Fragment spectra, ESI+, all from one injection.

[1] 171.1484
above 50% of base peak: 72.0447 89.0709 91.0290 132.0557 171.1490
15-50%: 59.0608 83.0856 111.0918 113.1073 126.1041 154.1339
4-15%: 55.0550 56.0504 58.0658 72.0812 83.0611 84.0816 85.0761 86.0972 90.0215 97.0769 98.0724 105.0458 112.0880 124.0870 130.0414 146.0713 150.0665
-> Likely formula C9H18N2O ([M+H]+, ion C9H19N2O+). Retention 7.6 min.
Peak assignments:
- 55.0550 C4H7+
- 56.0504 C3H6N+
- 58.0658 C3H8N+
- 59.0608 C2H7N2+
- 72.0447 C3H6NO+ (loss of C6H13N)
- 72.0812 C4H10N+ (loss of C5H9NO)
- 83.0611 C4H7N2+ (loss of C5H12O)
- 83.0856 C6H11+ (loss of C3H8N2O)
- 84.0816 C5H10N+ (loss of C4H9NO)
- 85.0761 C4H9N2+ (loss of C5H10O)
- 86.0972 C5H12N+ (loss of C4H7NO)
- 89.0709 C3H9N2O+ (loss of C6H10)
- 97.0769 C5H9N2+ (loss of C4H10O)
- 111.0918 C6H11N2+ (loss of C3H8O)
- 113.1073 C6H13N2+ (loss of C3H6O)
- 171.1490 C9H19N2O+ precursor
Candidates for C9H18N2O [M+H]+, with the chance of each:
- 3-Cyclohexyl-1,1-dimethylurea, CN(C)C(=O)NC1CCCCC1: 15%
- other: 85%

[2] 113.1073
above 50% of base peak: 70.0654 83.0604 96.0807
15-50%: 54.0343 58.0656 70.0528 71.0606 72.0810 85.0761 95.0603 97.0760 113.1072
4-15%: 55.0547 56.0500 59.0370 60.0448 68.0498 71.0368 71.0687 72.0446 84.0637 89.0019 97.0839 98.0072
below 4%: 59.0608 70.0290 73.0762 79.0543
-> Composition C6H13N2+; not identified further. Retention 7.6 min.
Peak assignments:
- 54.0343 C3H4N+ (loss of C3H9N)
- 55.0547 C4H7+ (loss of C2H6N2)
- 56.0500 C3H6N+ (loss of C3H7N)
- 58.0656 C3H8N+ (loss of C3H5N)
- 68.0498 C4H6N+ (loss of C2H7N)
- 70.0654 C4H8N+ (loss of C2H5N)
- 71.0606 C3H7N2+ (loss of C3H6)
- 72.0810 C4H10N+ (loss of C2H3N)
- 83.0604 C4H7N2+ (loss of C2H6)
- 85.0761 C4H9N2+ (loss of C2H4)
- 96.0807 C6H10N+ (loss of NH3)
- 97.0760 C5H9N2+ (loss of CH4)
- 113.1072 C6H13N2+ precursor

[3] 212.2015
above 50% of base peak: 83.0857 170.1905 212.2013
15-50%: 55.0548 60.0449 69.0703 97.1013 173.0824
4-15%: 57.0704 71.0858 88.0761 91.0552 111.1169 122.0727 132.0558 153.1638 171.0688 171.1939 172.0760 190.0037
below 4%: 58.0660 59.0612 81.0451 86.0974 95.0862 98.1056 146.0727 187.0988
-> Composition C13H26NO+; not identified further. Retention 7.7 min.
Peak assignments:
- 55.0548 C4H7+
- 57.0704 C4H9+
- 60.0449 C2H6NO+
- 69.0703 C5H9+
- 71.0858 C5H11+
- 83.0857 C6H11+
- 86.0974 C5H12N+
- 88.0761 C4H10NO+
- 91.0552 C7H7+
- 95.0862 C7H11+
- 97.1013 C7H13+
- 111.1169 C8H15+
- 153.1638 C11H21+ (loss of C2H5NO)
- 170.1905 C11H24N+ (loss of C2H2O)
- 212.2013 C13H26NO+ precursor

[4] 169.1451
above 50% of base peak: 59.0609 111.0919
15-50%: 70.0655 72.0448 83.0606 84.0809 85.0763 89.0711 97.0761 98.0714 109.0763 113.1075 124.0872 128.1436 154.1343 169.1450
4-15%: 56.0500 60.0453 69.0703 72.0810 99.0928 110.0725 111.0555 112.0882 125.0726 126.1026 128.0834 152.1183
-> Composition C8H17N4+; not identified further. Retention 7.8 min.
Peak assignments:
- 56.0500 C3H6N+
- 59.0609 C2H7N2+
- 69.0703 C5H9+
- 70.0655 C4H8N+ (loss of C4H9N3)
- 72.0810 C4H10N+ (loss of C4H7N3)
- 83.0606 C4H7N2+ (loss of C4H10N2)
- 84.0809 C5H10N+ (loss of C3H7N3)
- 85.0763 C4H9N2+ (loss of C4H8N2)
- 97.0761 C5H9N2+ (loss of C3H8N2)
- 98.0714 C4H8N3+ (loss of C4H9N)
- 99.0928 C5H11N2+ (loss of C3H6N2)
- 109.0763 C6H9N2+ (loss of C2H8N2)
- 110.0725 C5H8N3+ (loss of C3H9N)
- 111.0919 C6H11N2+ (loss of C2H6N2)
- 113.1075 C6H13N2+ (loss of C2H4N2)
- 124.0872 C6H10N3+ (loss of C2H7N)
- 126.1026 C6H12N3+ (loss of C2H5N)
- 152.1183 C8H14N3+ (loss of NH3)
- 169.1450 C8H17N4+ precursor

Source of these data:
Sample origin: Mus musculus
MS platform: Q-Exactive
Preparation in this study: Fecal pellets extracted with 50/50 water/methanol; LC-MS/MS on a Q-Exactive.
Sample: dose: 6 weeks; material: feces; latitude and longitude as deposited: 32.84 N, 117.26 W; time: collection 4; medium: high-fat diet; treatment: room air control; cage: 7; genotype: LDLR knockout; extract: 50/50 water/methanol; setting: On counter
Study: Mouse Fecal Metabolites
